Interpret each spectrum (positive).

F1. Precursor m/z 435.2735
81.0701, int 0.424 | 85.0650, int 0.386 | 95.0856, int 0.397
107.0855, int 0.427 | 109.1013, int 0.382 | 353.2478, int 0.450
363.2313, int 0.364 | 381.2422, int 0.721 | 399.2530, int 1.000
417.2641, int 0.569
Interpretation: Likely formula C25H38O6 ([M+H]+, ion C25H39O6+). tR 216 s.
Fragment ions: 417.2641 C25H37O5+ loss of H2O; 399.2530 C25H35O4+ loss of 2 H2O; 381.2422 C25H33O3+ loss of 3 H2O; 363.2313 C25H31O2+ loss of H8O4; 353.2478 C24H33O2+ loss of CH6O4; 109.1013 C8H13+; 107.0855 C8H11+; 95.0856 C7H11+; 85.0650 C5H9O+; 81.0701 C6H9+

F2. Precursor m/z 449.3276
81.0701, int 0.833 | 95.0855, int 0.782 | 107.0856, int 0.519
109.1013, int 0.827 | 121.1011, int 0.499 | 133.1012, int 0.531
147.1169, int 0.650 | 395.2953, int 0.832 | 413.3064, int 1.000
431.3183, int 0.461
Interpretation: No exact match. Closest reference: a known compound, CC(CCC(=O)O)C1CCC2C3CC(=O)C4CC(O)CCC4(C)C3CCC12C ([M+H]+ 391.2843), shifted by +58.0419 (+C3H6O). Likely C27H44O5, observed as [M+H]+. The formula is firmer than the structure. tR 216 s.
Fragment ions: 431.3183 C27H43O4+ loss of H2O; 413.3064 C27H41O3+ loss of 2 H2O; 395.2953 C27H39O2+ loss of 3 H2O; 147.1169 C11H15+; 133.1012 C10H13+; 121.1011 C9H13+; 109.1013 C8H13+; 107.0856 C8H11+; 95.0855 C7H11+; 81.0701 C6H9+

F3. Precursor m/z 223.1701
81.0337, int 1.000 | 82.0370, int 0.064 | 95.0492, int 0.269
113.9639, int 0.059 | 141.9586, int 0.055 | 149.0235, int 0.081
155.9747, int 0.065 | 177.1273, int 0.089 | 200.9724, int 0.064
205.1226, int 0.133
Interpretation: The ion is C14H23O2+. tR 223 s.
Structure candidates for C14H22O2 [M+H]+, most likely first: 1-(furan-2-yl)decan-3-one, CCCCCCCC(=O)CCc1ccco1: 40%; not listed: 60%
Fragment ions: 177.1273 C12H17O+ loss of C2H6O; 95.0492 C6H7O+; 81.0337 C5H5O+

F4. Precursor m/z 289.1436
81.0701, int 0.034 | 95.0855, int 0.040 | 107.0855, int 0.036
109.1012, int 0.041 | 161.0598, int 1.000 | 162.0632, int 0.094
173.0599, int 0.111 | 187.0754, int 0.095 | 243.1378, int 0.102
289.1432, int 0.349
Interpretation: Likely formula C17H20O4 ([M+H]+, ion C17H21O4+). Likely class: Prenol lipids. tR 227 s.
Structure candidates for C17H20O4 [M+H]+, most likely first: CC1(C(=O)O)CCCC2(C)c3ccc(O)cc3C(=O)CC12: 44%; not listed: 56%
Fragment ions: 289.1432 precursor; 243.1378 C16H19O2+ loss of CH2O2; 187.0754 C12H11O2+; 173.0599 C11H9O2+; 161.0598 C10H9O2+; 109.1012 C8H13+

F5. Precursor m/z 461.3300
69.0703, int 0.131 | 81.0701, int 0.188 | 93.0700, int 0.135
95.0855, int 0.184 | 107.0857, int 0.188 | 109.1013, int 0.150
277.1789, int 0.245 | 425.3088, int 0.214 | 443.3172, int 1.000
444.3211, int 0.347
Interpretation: The ion is C28H45O5+. tR 228 s.
Fragment ions: 443.3172 C28H43O4+ loss of H2O; 277.1789 C17H25O3+; 109.1013 C8H13+; 107.0857 C8H11+; 95.0855 C7H11+; 93.0700 C7H9+; 81.0701 C6H9+; 69.0703 C5H9+

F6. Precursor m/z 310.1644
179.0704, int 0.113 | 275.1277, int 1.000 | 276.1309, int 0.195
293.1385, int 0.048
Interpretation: Tentative composition C16H24NO5+. tR 231 s.
Fragment ions: 293.1385 C16H21O5+ loss of NH3; 275.1277 C16H19O4+ loss of H2O + NH3; 179.0704 C10H11O3+

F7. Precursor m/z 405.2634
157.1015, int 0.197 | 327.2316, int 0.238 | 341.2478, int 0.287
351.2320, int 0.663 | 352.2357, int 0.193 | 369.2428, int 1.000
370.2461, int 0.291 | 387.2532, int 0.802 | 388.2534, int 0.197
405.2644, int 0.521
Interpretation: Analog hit: 3alpha,6beta,7beta,12alpha-Tetrahydroxy-5beta-cholan-24-oic Acid | CC(CCC(=O)O)C1CCC2C3C(O)C(O)C4CC(O)CCC4(C)C3CC(O)C12C | [M+H-2H2O]+ | delta +15.9949 | +O. That gives C24H37O5+. The scaffold is a hypothesis. tR 231 s.
Fragment ions: 405.2644 precursor; 387.2532 C24H35O4+ loss of H2O; 369.2428 C24H33O3+ loss of 2 H2O; 351.2320 C24H31O2+ loss of 3 H2O; 341.2478 C23H33O2+ loss of CH2O2 + H2O; 157.1015 C12H13+

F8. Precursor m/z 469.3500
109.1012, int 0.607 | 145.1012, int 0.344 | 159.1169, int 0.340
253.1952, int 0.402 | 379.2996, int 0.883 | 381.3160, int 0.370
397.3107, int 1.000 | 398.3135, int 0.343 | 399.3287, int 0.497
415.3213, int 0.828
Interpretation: Likely formula C27H48O6 ([M+H]+, ion C27H49O6+). Likely class: Steroids and steroid derivatives. tR 236 s.
Fragment ions: 415.3213 C27H43O3+ loss of 3 H2O; 397.3107 C27H41O2+ loss of H8O4; 379.2996 C27H39O+ loss of H10O5; 253.1952 C19H25+; 159.1169 C12H15+; 145.1012 C11H13+; 109.1012 C8H13+

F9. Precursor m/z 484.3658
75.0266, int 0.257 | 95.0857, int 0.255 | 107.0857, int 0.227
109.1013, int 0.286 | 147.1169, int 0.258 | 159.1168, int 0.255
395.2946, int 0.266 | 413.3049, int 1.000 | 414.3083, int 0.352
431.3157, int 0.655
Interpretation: Likely formula C27H46O6 ([M+NH4]+, ion C27H50NO6+). Likely class: Steroids and steroid derivatives. tR 245 s.
Structure candidates for C27H46O6 [M+NH4]+, most likely first: CC(CCC(O)C(C)C(=O)O)C1CCC2C3C(O)CC4CC(O)CCC4(C)C3CC(O)C12C: 13%; CC(CCCC(C)(O)C(=O)O)C1CCC2C3C(O)CC4CC(O)CCC4(C)C3CC(O)C12C: 11%; CC(CCC(O)C(C)C(=O)O)C1C(O)CC2C3C(O)CC4CC(O)CCC4(C)C3CCC21C: 3%; not listed: 73%
Fragment ions: 431.3157 C27H43O4+ loss of 2 H2O + NH3; 413.3049 C27H41O3+ loss of H9NO3; 395.2946 C27H39O2+ loss of H11NO4; 159.1168 C12H15+; 147.1169 C11H15+; 109.1013 C8H13+; 107.0857 C8H11+; 95.0857 C7H11+

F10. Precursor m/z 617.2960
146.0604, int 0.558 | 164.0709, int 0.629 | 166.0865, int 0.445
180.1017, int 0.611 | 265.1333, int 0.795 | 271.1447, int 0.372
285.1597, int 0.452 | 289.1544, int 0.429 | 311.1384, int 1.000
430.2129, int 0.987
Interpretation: Likely formula C34H40N4O7 ([M+H]+, ion C34H41N4O7+). tR 247 s.
Structure candidates for C34H40N4O7 [M+H]+, most likely first: C=CC1=C(C)C(Cc2[nH]c(C3c4[nH]c(Cc5[nH]c(C=O)c(C)c5CC)c(C)c4C(O)C3C(=O)O)c(CCC(=O)O)c2C)NC1=O (in silico): 11%; not listed: 89%
Fragment ions: 430.2129 C26H28N3O3+; 311.1384 C18H19N2O3+; 289.1544 C16H21N2O3+; 285.1597 C17H21N2O2+; 271.1447 C16H19N2O2+; 265.1333 C17H17N2O+; 180.1017 C10H14NO2+; 166.0865 C9H12NO2+; 164.0709 C9H10NO2+; 146.0604 C9H8NO+

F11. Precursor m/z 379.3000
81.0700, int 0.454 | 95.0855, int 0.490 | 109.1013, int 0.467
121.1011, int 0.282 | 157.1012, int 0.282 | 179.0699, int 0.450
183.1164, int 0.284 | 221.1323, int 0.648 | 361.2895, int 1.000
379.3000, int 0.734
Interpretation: The ion is C27H39O+. tR 247 s.
Fragment ions: 379.3000 precursor; 361.2895 C27H37+ loss of H2O; 221.1323 C17H17+; 183.1164 C14H15+; 157.1012 C12H13+; 121.1011 C9H13+; 109.1013 C8H13+; 95.0855 C7H11+; 81.0700 C6H9+

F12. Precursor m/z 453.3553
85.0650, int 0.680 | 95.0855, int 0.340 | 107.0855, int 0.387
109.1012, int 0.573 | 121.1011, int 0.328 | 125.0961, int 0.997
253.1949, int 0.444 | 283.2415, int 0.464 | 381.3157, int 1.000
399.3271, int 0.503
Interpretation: Formula C27H48O5, ion [M+H]+. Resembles 5beta-Bufol (CC(CCCC(C)(O)CO)C1CCC2C3C(O)CC4CC(O)CCC4(C)C3CC(O)C12C) but not peak for peak; possibly an isomer. The spectrum does not separate it from CC(CO)C(O)CCC(C)C1CCC2C3C(O)CC4CC(O)CCC4(C)C3CC(O)C12C. Class: Steroids and steroid derivatives. tR 252 s.
Fragment ions: 399.3271 C27H43O2+ loss of 3 H2O; 381.3157 C27H41O+ loss of H8O4; 121.1011 C9H13+; 109.1012 C8H13+; 107.0855 C8H11+; 95.0855 C7H11+

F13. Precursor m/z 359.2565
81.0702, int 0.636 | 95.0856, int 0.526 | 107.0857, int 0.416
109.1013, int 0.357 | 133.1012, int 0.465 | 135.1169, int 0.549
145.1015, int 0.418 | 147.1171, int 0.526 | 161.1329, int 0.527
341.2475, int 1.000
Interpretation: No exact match. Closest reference: Deoxycholic acid, CC(CCC(=O)O)C1CCC2C3CCC4CC(O)CCC4(C)C3CC(O)C12C ([M+H-H2O]+ 375.2894), shifted by -16.0313 (-CH4). Ion formula C23H35O3+. The scaffold is a hypothesis. tR 258 s.
Fragment ions: 341.2475 C23H33O2+ loss of H2O; 161.1329 C12H17+; 147.1171 C11H15+; 145.1015 C11H13+; 135.1169 C10H15+; 133.1012 C10H13+; 109.1013 C8H13+; 107.0857 C8H11+; 95.0856 C7H11+; 81.0702 C6H9+

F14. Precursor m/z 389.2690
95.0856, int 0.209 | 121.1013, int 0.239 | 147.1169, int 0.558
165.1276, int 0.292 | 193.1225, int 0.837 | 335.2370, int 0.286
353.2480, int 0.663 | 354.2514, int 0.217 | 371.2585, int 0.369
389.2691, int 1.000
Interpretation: Level 3: related to the [M+H-H2O]+ ion of ChenoDeoxyCholic acid, CC(CCC(=O)O)C1CCC2C3C(O)CC4CC(O)CCC4(C)C3CCC12C, with +O -H2 (+13.9793 Da). That gives C24H37O4+. Treat the relationship as a lead only. tR 258 s.
Fragment ions: 389.2691 precursor; 371.2585 C24H35O3+ loss of H2O; 353.2480 C24H33O2+ loss of 2 H2O; 335.2370 C24H31O+ loss of 3 H2O; 193.1225 C12H17O2+; 165.1276 C11H17O+; 147.1169 C11H15+; 121.1013 C9H13+; 95.0856 C7H11+

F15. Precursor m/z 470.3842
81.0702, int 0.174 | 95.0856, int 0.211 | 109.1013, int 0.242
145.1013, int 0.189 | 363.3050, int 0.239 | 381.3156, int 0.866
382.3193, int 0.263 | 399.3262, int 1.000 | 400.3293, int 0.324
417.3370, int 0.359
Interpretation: Likely formula C27H48O5 ([M+NH4]+, ion C27H52NO5+). Likely class: Steroids and steroid derivatives. tR 265 s.
Structure candidates for C27H48O5 [M+NH4]+, most likely first: 5beta-Bufol, CC(CCCC(C)(O)CO)C1CCC2C3C(O)CC4CC(O)CCC4(C)C3CC(O)C12C: 14%; 5b-Cholestane-3a,7a,12a,24,25-pentol, CC(CCC(O)C(C)(C)O)C1CCC2C3C(O)CC4CC(O)CCC4(C)C3CC(O)C12C: 8%; 5b-Cholestane-3a,7a,12a,23R,25-pentol, CC(CC(O)CC(C)(C)O)C1CCC2C3C(O)CC4CC(O)CCC4(C)C3CC(O)C12C: 5%; 5beta-cholestane-3alpha,7alpha,12alpha,24,26-pentol, CC(CO)C(O)CCC(C)C1CCC2C3C(O)CC4CC(O)CCC4(C)C3CC(O)C12C: 4%; not listed: 69%
Fragment ions: 417.3370 C27H45O3+ loss of 2 H2O + NH3; 399.3262 C27H43O2+ loss of H9NO3; 381.3156 C27H41O+ loss of H11NO4; 145.1013 C11H13+; 109.1013 C8H13+; 95.0856 C7H11+; 81.0702 C6H9+

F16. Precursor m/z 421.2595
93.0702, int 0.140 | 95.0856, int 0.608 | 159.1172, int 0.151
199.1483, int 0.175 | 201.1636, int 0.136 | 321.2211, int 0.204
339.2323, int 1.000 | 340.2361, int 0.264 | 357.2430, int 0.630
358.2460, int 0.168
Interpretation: The ion is C24H37O6+. Likely class: Steroids and steroid derivatives. tR 265 s.
Fragment ions: 357.2430 C23H33O3+ loss of CH2O2 + H2O; 339.2323 C23H31O2+ loss of CH6O4; 321.2211 C23H29O+; 201.1636 C15H21+; 199.1483 C15H19+; 159.1172 C12H15+; 95.0856 C7H11+; 93.0702 C7H9+

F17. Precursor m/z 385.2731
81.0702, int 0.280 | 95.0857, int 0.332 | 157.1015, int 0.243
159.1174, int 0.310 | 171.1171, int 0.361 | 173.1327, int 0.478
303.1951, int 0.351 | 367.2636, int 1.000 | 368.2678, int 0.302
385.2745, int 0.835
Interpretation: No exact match. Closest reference: trihydroxycholestanoic acid, CC(CCCC(C)C1CCC2C3C(O)CC4CC(O)CCC4(C)C3CC(O)C12C)C(=O)O ([M+H-2H2O]+ 415.3207), shifted by -30.0470 (-C2H6). That gives C25H37O3+. The formula is firmer than the structure. tR 265 s.
Fragment ions: 385.2745 precursor; 367.2636 C25H35O2+ loss of H2O; 173.1327 C13H17+; 171.1171 C13H15+; 159.1174 C12H15+; 157.1015 C12H13+; 95.0857 C7H11+

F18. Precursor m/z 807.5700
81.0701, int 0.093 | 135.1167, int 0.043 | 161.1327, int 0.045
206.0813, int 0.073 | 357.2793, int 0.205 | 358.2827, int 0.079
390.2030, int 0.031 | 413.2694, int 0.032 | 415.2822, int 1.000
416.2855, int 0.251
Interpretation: The ion is C48H80NaO8+. Likely class: Steroids and steroid derivatives. tR 269 s.
Fragment ions: 357.2793 C24H37O2+; 161.1327 C12H17+; 135.1167 C10H15+; 81.0701 C6H9+

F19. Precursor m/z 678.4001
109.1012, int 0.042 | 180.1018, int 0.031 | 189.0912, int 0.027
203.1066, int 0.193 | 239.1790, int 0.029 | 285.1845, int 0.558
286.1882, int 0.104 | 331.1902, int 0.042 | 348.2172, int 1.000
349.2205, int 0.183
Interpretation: No confident match or formula. tR 274 s.

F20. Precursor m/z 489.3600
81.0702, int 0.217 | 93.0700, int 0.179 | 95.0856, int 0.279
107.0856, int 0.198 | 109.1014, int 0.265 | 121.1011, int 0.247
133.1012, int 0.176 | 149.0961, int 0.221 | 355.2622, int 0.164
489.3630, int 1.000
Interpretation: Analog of 11-Keto-beta-boswellic acid (CC1CCC2(C)CCC3(C)C(=C2C1C)CC(=O)C1C2(C)CCC(O)C(C)(C(=O)O)C2CCC13C); mass difference +18.0106, +H2O. Ion formula C30H49O5+. The formula is firmer than the structure. tR 284 s.
Fragment ions: 489.3630 precursor; 149.0961 C10H13O+; 133.1012 C10H13+; 121.1011 C9H13+; 109.1014 C8H13+; 107.0856 C8H11+; 95.0856 C7H11+; 93.0700 C7H9+; 81.0702 C6H9+

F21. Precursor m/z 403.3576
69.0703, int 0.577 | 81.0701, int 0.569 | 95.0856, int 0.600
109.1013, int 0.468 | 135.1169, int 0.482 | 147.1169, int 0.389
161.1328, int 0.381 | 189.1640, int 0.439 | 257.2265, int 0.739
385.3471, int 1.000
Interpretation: The ion is C27H47O2+. Likely class: Steroids and steroid derivatives. tR 309 s.
Fragment ions: 385.3471 C27H45O+ loss of H2O; 257.2265 C19H29+; 189.1640 C14H21+; 161.1328 C12H17+; 147.1169 C11H15+; 135.1169 C10H15+; 109.1013 C8H13+; 95.0856 C7H11+; 81.0701 C6H9+; 69.0703 C5H9+

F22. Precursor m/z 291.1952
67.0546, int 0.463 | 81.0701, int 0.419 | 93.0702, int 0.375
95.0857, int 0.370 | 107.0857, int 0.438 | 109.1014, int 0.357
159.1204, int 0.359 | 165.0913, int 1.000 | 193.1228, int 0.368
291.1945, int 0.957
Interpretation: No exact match. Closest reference: FA 18:3;O ([M+H-H2O]+ 277.2162), shifted by +13.9793 (+O -H2). Ion formula C18H27O3+. Treat the relationship as a lead only. tR 310 s.
Fragment ions: 291.1945 precursor; 193.1228 C12H17O2+ loss of C6H10O; 165.0913 C10H13O2+; 109.1014 C8H13+; 107.0857 C8H11+; 95.0857 C7H11+; 93.0702 C7H9+; 81.0701 C6H9+; 67.0546 C5H7+

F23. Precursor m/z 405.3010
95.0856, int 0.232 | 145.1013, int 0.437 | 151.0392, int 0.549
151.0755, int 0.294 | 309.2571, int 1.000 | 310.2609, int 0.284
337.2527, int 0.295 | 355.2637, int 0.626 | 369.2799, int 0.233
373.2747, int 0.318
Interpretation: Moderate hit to methyl (3alpha)-3-hydroxy-12-oxocholan-24-oate, COC(=O)CCC(C)C1CCC2C3CCC4CC(O)CCC4(C)C3CC(=O)C12C; C25H40O4 as [M+H]+. The formula is firmer than the structure. Compound class: Lipids and lipid-like molecules > Steroids and steroid derivatives. tR 315 s.
Fragment ions: 373.2747 C24H37O3+ loss of CH4O; 369.2799 C25H37O2+ loss of 2 H2O; 355.2637 C24H35O2+ loss of CH6O2; 337.2527 C24H33O+ loss of CH8O3; 309.2571 C23H33+ loss of C2H8O4; 145.1013 C11H13+; 95.0856 C7H11+

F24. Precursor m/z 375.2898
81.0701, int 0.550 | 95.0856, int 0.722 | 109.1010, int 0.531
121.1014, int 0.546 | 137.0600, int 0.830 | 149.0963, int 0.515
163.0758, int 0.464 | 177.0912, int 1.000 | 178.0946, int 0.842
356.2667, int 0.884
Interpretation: The ion is C24H39O3+. tR 325 s.
Fragment ions: 177.0912 C11H13O2+; 163.0758 C10H11O2+; 149.0963 C10H13O+; 137.0600 C8H9O2+; 121.1014 C9H13+; 109.1010 C8H13+; 95.0856 C7H11+; 81.0701 C6H9+

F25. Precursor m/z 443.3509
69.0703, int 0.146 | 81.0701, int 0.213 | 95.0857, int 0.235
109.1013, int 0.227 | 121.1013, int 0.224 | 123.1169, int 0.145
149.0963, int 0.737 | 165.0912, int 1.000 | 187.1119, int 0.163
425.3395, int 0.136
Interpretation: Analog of 11-oxo-alpha-amyrin (CC1CCC2(C)CCC3(C)C(=CC(=O)C4C5(C)CCC(O)C(C)(C)C5CCC43C)C2C1C); mass difference +1.9793, +O -CH2. Ion C29H47O3+, neutral C29H46O3. The link is tentative. tR 329 s.
Fragment ions: 165.0912 C10H13O2+; 149.0963 C10H13O+; 123.1169 C9H15+; 121.1013 C9H13+; 109.1013 C8H13+; 95.0857 C7H11+; 81.0701 C6H9+; 69.0703 C5H9+

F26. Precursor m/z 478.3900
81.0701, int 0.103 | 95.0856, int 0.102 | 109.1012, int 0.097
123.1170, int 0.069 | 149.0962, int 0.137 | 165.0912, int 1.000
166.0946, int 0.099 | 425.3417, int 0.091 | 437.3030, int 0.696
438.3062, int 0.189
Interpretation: Likely formula C29H48O4 ([M+NH4]+, ion C29H52NO4+). Likely class: Prenol lipids. tR 330 s.
Structure candidates for C29H48O4 [M+NH4]+, most likely first: 13'-carboxy-alpha-tocopherol, Cc1c(C)c2c(c(C)c1O)CCC(C)(CCCC(C)CCCC(C)CCCC(C)C(=O)O)O2: 48%; not listed: 52%
Fragment ions: 425.3417 C29H45O2+ loss of 2 H2O + NH3; 165.0912 C10H13O2+; 149.0962 C10H13O+; 123.1170 C9H15+; 109.1012 C8H13+; 95.0856 C7H11+; 81.0701 C6H9+

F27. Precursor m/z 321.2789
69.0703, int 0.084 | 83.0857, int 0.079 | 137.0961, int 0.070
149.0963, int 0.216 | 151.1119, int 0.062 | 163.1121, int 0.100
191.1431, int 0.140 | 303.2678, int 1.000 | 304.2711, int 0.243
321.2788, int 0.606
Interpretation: The ion is C21H37O2+. tR 335 s.
Fragment ions: 321.2788 precursor; 303.2678 C21H35O+ loss of H2O; 191.1431 C13H19O+; 163.1121 C11H15O+; 151.1119 C10H15O+; 149.0963 C10H13O+; 137.0961 C9H13O+; 83.0857 C6H11+; 69.0703 C5H9+

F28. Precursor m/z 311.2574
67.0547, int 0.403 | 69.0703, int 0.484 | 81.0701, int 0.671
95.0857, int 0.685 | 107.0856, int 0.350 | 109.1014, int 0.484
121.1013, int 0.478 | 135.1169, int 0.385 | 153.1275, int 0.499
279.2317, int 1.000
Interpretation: The ion is C19H35O3+. tR 338 s.
Fragment ions: 279.2317 C18H31O2+ loss of CH4O; 153.1275 C10H17O+; 135.1169 C10H15+; 121.1013 C9H13+; 109.1014 C8H13+; 107.0856 C8H11+; 95.0857 C7H11+; 81.0701 C6H9+; 69.0703 C5H9+; 67.0547 C5H7+

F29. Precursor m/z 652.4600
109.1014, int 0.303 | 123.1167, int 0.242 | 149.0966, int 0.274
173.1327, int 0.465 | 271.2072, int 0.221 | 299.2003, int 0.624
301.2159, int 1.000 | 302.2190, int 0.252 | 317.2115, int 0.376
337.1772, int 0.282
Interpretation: Likely formula C40H58O6 ([M+NH4]+, ion C40H62NO6+). tR 342 s.
Fragment ions: 317.2115 C20H29O3+; 301.2159 C20H29O2+; 299.2003 C20H27O2+; 271.2072 C19H27O+; 173.1327 C13H17+; 149.0966 C10H13O+; 123.1167 C9H15+; 109.1014 C8H13+

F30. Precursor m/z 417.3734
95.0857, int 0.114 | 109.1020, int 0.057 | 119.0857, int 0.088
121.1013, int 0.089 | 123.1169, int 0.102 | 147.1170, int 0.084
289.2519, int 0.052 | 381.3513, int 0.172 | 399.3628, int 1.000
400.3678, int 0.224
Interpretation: Likely formula C28H48O2 ([M+H]+, ion C28H49O2+). tR 360 s.
Structure candidates for C28H48O2 [M+H]+, most likely first: CC(C)CCCC(C)C1CC(C)(O)C2C3=CCC4CC(O)CCC4(C)C3CCC12C: 11%; CC(C)CCCC(C)C1CC(O)C2(C)C3=CCC4CC(O)CCC4(C)C3CCC12C: 5%; CC(C)CCCC(C)C1CCC2C3C(CCC12C)C1(C)CCC(O)CC1=CC3(C)O: 3%; not listed: 81%
Fragment ions: 399.3628 C28H47O+ loss of H2O; 381.3513 C28H45+ loss of 2 H2O; 289.2519 C20H33O+; 147.1170 C11H15+; 123.1169 C9H15+; 121.1013 C9H13+; 119.0857 C9H11+; 109.1020 C8H13+; 95.0857 C7H11+

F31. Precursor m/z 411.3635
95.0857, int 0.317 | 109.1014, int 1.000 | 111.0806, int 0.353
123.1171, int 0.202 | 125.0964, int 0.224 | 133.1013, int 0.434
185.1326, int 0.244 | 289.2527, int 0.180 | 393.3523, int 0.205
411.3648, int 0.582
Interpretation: The ion is C29H47O+. tR 361 s.
Fragment ions: 411.3648 precursor; 393.3523 C29H45+ loss of H2O; 289.2527 C20H33O+; 185.1326 C14H17+; 133.1013 C10H13+; 125.0964 C8H13O+; 123.1171 C9H15+; 111.0806 C7H11O+; 109.1014 C8H13+; 95.0857 C7H11+

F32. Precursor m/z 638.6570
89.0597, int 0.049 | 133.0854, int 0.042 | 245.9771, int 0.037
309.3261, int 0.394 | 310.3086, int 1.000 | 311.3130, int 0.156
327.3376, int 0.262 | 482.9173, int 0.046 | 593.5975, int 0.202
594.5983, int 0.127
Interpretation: No confident match or formula. tR 367 s.

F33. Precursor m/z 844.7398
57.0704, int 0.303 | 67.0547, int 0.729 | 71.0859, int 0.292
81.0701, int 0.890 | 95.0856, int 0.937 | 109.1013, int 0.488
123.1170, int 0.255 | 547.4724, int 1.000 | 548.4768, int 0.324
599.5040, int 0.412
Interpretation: [M+NH4]+ of TG 50:4, C53H94O6 (rule-based lipid annotation). tR 397 s.
Fragment ions: 599.5040 C39H67O4+; 547.4724 C35H63O4+; 123.1170 C9H15+; 109.1013 C8H13+; 95.0856 C7H11+; 81.0701 C6H9+; 71.0859 C5H11+; 67.0547 C5H7+; 57.0704 C4H9+

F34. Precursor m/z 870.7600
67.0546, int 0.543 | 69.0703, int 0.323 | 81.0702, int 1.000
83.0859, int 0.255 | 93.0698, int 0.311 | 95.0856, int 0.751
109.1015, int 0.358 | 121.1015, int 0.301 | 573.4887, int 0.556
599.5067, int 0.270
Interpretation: Likely formula C55H96O6 ([M+NH4]+, ion C55H100NO6+). Likely class: Glycerolipids. tR 402 s.
Fragment ions: 599.5067 C39H67O4+; 573.4887 C37H65O4+; 121.1015 C9H13+; 109.1015 C8H13+; 95.0856 C7H11+; 93.0698 C7H9+; 83.0859 C6H11+; 81.0702 C6H9+; 69.0703 C5H9+; 67.0546 C5H7+

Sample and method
Organism: Rattus norvegicus
Acquired on: Q Exactive
Study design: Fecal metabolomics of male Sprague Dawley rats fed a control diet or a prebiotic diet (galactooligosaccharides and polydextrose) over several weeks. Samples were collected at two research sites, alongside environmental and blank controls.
Material: feces
Project: ONR RatStudy
Keywords: Sleep Deprivation
